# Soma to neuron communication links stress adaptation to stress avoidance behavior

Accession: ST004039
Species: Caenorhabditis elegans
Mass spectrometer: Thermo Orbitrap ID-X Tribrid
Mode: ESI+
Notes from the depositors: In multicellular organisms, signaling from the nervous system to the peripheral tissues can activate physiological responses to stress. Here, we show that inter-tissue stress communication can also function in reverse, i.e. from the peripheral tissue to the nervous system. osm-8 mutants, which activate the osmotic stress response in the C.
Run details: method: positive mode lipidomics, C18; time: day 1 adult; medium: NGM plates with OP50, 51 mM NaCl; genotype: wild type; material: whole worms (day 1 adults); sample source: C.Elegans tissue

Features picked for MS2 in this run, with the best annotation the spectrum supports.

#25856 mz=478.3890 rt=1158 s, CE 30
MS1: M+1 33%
88.112 ... 100.00 = C5H14N+
Best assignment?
Composition C29H52NO4+; not identified further.

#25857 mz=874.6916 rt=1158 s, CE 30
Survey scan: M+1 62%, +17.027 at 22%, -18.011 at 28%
95.086 ... 100.00 = C7H11+
135.117 ... 91.41 = C10H15+
133.102 ... 87.06 = C10H13+
93.070 ... 85.25 = C7H9+
117.070 ... 80.42 = C9H9+
119.086 ... 78.08 = C9H11+
123.116 ... 76.22 = C9H15+
131.085 ... 75.63 = C10H11+
589.479 ... 69.14
201.165 ... 66.36
121.101 ... 62.35 = C9H13+
105.070 ... 59.18 = C8H9+
109.102 ... 56.10 = C8H13+
145.101 ... 54.54 = C11H13+
149.132 ... 45.70 = C11H17+
147.118 ... 41.50
185.136 ... 40.80
555.437 ... 33.72
What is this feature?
Ion C56H92NO6+, likely [M+NH4]+ of C56H88O6; structure open. Likely class: Glycerolipids.

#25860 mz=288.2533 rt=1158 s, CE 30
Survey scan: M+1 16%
106.086 ... 100.00 = C4H12NO2+ loss of C12H22O
88.076 ... 41.31 = C4H10NO+
288.255 ... 19.56 = C16H34NO3+ precursor
227.202 ... 16.35
90.962 ... 8.26
What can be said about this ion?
[M+H]+ of C16H33NO3: Lauryl diethanolamide, CCCCCCCCCCCC(=O)N(CCO)CCO, or an isomer much like it.
Structure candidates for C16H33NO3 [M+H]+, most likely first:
16% Lauryl diethanolamide, CCCCCCCCCCCC(=O)N(CCO)CCO
84% something else

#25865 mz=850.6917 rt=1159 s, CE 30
547.472 ... 100.00 = C35H63O4+
95.086 ... 77.49 = C7H11+
121.101 ... 61.13 = C9H13+
589.520 ... 55.37 = C41H67NO+•
531.443 ... 51.71 = C37H57NO+•
109.101 ... 51.07 = C8H13+
617.550 ... 46.00 = C40H73O4+
135.117 ... 41.67 = C10H15+
107.086 ... 41.14 = C8H11+
123.117 ... 35.25 = C9H15+
119.085 ... 34.08 = C9H11+
519.439 ... 33.42 = C33H59O4+
575.508 ... 31.05
533.454 ... 30.66
93.070 ... 30.22 = C7H9+
201.164 ... 27.39 = C15H21+
91.054 ... 24.34 = C7H7+
131.085 ... 23.63 = C10H11+
159.117 ... 23.47 = C12H15+
145.101 ... 23.19 = C11H13+
161.133 ... 21.74 = C12H17+
557.462 ... 21.70
105.069 ... 21.56 = C8H9+
325.274 ... 21.26 = C20H37O3+
149.133 ... 21.03 = C11H17+
133.102 ... 20.96 = C10H13+
561.491 ... 18.30
563.501 ... 18.27
Best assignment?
Composition C54H92NO6+; not identified further. Likely class: Glycerolipids.

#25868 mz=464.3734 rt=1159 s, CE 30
74.096 ... 100.00 = C4H12N+
88.112 ... 45.00 = C5H14N+
102.128 ... 17.46 = C6H16N+
72.916 ... 13.22
122.114 ... 11.66
Best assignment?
Composition C28H50NO4+; not identified further.

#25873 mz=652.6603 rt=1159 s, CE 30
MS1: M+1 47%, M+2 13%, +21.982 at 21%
634.650 ... 100.00 = C42H84NO2+ loss of H2O
270.278 ... 31.98 = C17H36NO+
252.267 ... 18.82 = C17H34N+
382.407 ... 15.45
635.655 ... 14.10
288.288 ... 9.69 = C17H38NO2+
616.636 ... 8.71
88.112 ... 8.25 = C5H14N+
634.782 ... 5.34
95.085 ... 3.64
652.661 ... 3.56 = C42H86NO3+ precursor
97.101 ... 3.50
384.202 ... 3.27
233.227 ... 3.25
Identity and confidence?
Ion C42H86NO3+, likely [M+H]+ of C42H85NO3; structure open.

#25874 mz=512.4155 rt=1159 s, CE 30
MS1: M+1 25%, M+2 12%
89.059 ... 100.00 = C4H9O2+
133.085 ... 89.99 = C6H13O3+
88.112 ... 51.42
177.113 ... 26.07
240.229 ... 21.47
102.128 ... 20.29
366.835 ... 18.30
What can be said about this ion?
Composition C26H58NO8+; not identified further. Likely class: Organooxygen compounds.

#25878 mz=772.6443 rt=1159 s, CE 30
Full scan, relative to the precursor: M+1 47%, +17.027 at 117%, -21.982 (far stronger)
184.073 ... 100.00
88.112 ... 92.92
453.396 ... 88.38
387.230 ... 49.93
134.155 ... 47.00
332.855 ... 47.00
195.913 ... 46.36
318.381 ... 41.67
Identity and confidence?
No annotation.

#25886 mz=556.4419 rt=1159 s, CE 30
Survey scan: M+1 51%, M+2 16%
89.059 ... 100.00 = C4H9O2+
133.086 ... 95.02 = C6H13O3+
88.112 ... 42.29
177.112 ... 29.61 = C8H17O4+
102.127 ... 16.28
451.166 ... 15.58
Annotation?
Composition C28H62NO9+; not identified further. Likely class: Organooxygen compounds.

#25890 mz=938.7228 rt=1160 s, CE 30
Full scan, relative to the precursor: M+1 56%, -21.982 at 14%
131.085 ... 100.00 = C10H11+
201.164 ... 87.55 = C15H21+
119.085 ... 85.55 = C9H11+
117.070 ... 85.35 = C9H9+
619.471 ... 80.32 = C41H63O4+
121.101 ... 70.80 = C9H13+
145.101 ... 70.07 = C11H13+
105.070 ... 69.14 = C8H9+
107.085 ... 68.46 = C8H11+
159.117 ... 61.33 = C12H15+
133.101 ... 55.18 = C10H13+
335.258 ... 47.63 = C21H35O3+
173.132 ... 44.19 = C13H17+
135.117 ... 38.92 = C10H15+
147.117 ... 36.94 = C11H15+
129.070 ... 36.50 = C10H9+
109.101 ... 36.16 = C8H13+
161.132 ... 33.30 = C12H17+
163.148 ... 32.45 = C12H19+
267.211 ... 29.22 = C20H27+
359.258 ... 28.12 = C23H35O3+
143.085 ... 27.64 = C11H11+
157.101 ... 26.15 = C12H13+
185.133 ... 25.29 = C14H17+
171.117 ... 24.90 = C13H15+
199.148 ... 22.68 = C15H19+
187.148 ... 21.26 = C14H19+
175.148 ... 21.13 = C13H19+
What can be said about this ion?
[M+NH4]+ of TG 58:13, C61H92O6 (rule-based lipid annotation).

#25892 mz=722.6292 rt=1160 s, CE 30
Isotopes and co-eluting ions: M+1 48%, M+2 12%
409.332 ... 100.00 = C25H45O4+
423.346 ... 67.97 = C26H47O4+
437.363 ... 62.21 = C27H49O4+
617.550 ... 50.63 = C40H73O4+ loss of C4H11NO2
95.085 ... 34.64 = C7H11+
109.101 ... 17.29 = C8H13+
81.070 ... 16.27 = C6H9+
135.117 ... 15.52 = C10H15+
83.085 ... 15.37 = C6H11+
121.101 ... 14.90 = C9H13+
575.502 ... 14.33 = C37H67O4+ loss of C7H17NO2
265.252 ... 14.07 = C18H33O+
97.101 ... 13.76 = C7H13+
465.394 ... 9.78 = C29H53O4+
123.117 ... 9.58 = C9H15+
149.133 ... 9.27 = C11H17+
111.117 ... 7.25 = C8H15+
421.333 ... 6.52
521.457 ... 6.23 = C33H61O4+
493.426 ... 6.17
85.065 ... 6.01 = C5H9O+
410.338 ... 5.71
93.070 ... 4.72 = C7H9+
279.267 ... 4.64 = C19H35O+
247.240 ... 4.18
603.532 ... 4.17
463.378 ... 3.91
107.086 ... 3.86
What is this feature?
Lipid: TG 41:2 (C44H80O6, [M+NH4]+).

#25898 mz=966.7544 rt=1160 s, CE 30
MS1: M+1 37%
131.086 ... 100.00 = C10H11+
201.164 ... 62.06
117.070 ... 61.91 = C9H9+
119.085 ... 57.13 = C9H11+
105.069 ... 50.49 = C8H9+
133.101 ... 50.24 = C10H13+
145.102 ... 49.56 = C11H13+
107.086 ... 49.22 = C8H11+
159.117 ... 46.12 = C12H15+
647.497 ... 40.04
121.101 ... 38.77 = C9H13+
646.492 ... 37.89
135.117 ... 35.96 = C10H15+
173.133 ... 35.42 = C13H17+
161.133 ... 34.86 = C12H17+
202.168 ... 33.69
129.070 ... 33.52 = C10H9+
361.276 ... 32.13 = C26H35N+•
109.101 ... 29.79 = C8H13+
267.213 ... 28.71
147.116 ... 27.37 = C11H15+
118.073 ... 26.68
187.148 ... 24.30 = C14H19+
132.089 ... 23.73
146.105 ... 22.62
362.277 ... 21.88
134.105 ... 21.63
171.117 ... 20.14 = C13H15+
Which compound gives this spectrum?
Composition C63H100NO6+; not identified further. Likely class: Glycerolipids.

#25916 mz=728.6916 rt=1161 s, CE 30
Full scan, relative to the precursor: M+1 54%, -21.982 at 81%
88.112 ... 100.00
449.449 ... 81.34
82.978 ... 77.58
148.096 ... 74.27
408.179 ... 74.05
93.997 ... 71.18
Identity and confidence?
No confident match or formula.

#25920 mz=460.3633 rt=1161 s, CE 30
88.112 ... 100.00
159.065 ... 78.81 = C7H11O4+
102.128 ... 46.17
119.085 ... 43.90 = C9H11+
383.315 ... 40.04 = C23H43O4+ loss of C2H7NO2
Which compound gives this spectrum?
Composition C25H50NO6+; not identified further.

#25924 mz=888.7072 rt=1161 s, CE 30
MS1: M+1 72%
569.456 ... 100.00 = C37H61O4+
95.085 ... 62.21 = C7H11+
121.101 ... 57.86 = C9H13+
119.085 ... 55.03 = C9H11+
131.085 ... 55.03 = C10H11+
93.070 ... 54.15 = C7H9+
575.503 ... 50.78 = C37H67O4+
135.117 ... 45.68 = C10H15+
201.164 ... 45.41 = C15H21+
145.101 ... 42.36 = C11H13+
133.101 ... 41.46 = C10H13+
109.101 ... 41.41 = C8H13+
105.070 ... 40.45 = C8H9+
161.132 ... 40.31 = C12H17+
107.085 ... 37.99 = C8H11+
117.070 ... 36.16 = C9H9+
159.117 ... 35.84 = C12H15+
311.258 ... 31.25 = C19H35O3+
173.132 ... 27.32 = C13H17+
147.117 ... 25.81 = C11H15+
149.132 ... 24.01 = C11H17+
123.117 ... 23.07 = C9H15+
184.073 ... 22.72 = C9H12O4+•
595.474 ... 20.15 = C42H61NO+•
267.211 ... 18.44 = C20H27+
175.148 ... 18.23 = C13H19+
185.132 ... 17.55 = C14H17+
97.101 ... 16.53 = C7H13+
Annotation?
Composition C57H94NO6+; not identified further. Likely class: Glycerolipids.

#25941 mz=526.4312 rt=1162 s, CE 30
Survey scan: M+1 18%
133.086 ... 100.00
89.059 ... 96.68
177.112 ... 31.74
88.112 ... 28.61
327.202 ... 20.72
105.022 ... 9.89
90.861 ... 9.76
73.070 ... 9.70
87.044 ... 9.47 = C4H7O2+
521.642 ... 9.35
65.945 ... 8.81
Annotation?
Composition C27H60NO8+; not identified further.

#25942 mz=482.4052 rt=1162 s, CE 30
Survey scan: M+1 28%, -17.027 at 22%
89.059 ... 100.00
133.086 ... 74.41
283.175 ... 53.27 = C12H27O7+ loss of C13H29N
88.112 ... 23.39
177.111 ... 14.20
289.824 ... 14.00
450.008 ... 12.46
102.128 ... 12.35
99.007 ... 11.23 = C4H3O3+
109.048 ... 11.13
What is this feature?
Composition C25H56NO7+; not identified further. Likely class: Organooxygen compounds.

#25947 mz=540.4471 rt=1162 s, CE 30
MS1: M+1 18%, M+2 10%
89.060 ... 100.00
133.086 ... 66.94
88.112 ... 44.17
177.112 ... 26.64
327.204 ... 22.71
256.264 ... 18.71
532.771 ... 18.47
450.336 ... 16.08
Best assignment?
Composition C28H62NO8+; not identified further. Likely class: Organooxygen compounds.

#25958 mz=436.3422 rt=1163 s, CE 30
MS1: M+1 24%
149.023 ... 100.00 = C8H5O3+
167.034 ... 22.00 = C8H7O4+
71.085 ... 15.62 = C5H11+
57.070 ... 9.67 = C4H9+
88.112 ... 9.48
74.096 ... 8.92
99.044 ... 3.24
What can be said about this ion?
Ion C26H46NO4+, likely [M+NH4]+ of C26H42O4; structure open. Likely class: Benzene and substituted derivatives.

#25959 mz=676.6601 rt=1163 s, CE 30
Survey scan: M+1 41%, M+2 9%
250.253 ... 100.00 = C17H32N+
238.253 ... 25.54 = C16H32N+
268.263 ... 15.17 = C17H34NO+
658.649 ... 8.82 = C44H84NO2+ loss of H2O
251.257 ... 4.91
646.648 ... 3.55
676.661 ... 3.25 = C44H86NO3+ precursor
Identity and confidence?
Composition C44H86NO3+; not identified further. Likely class: Sphingolipids.
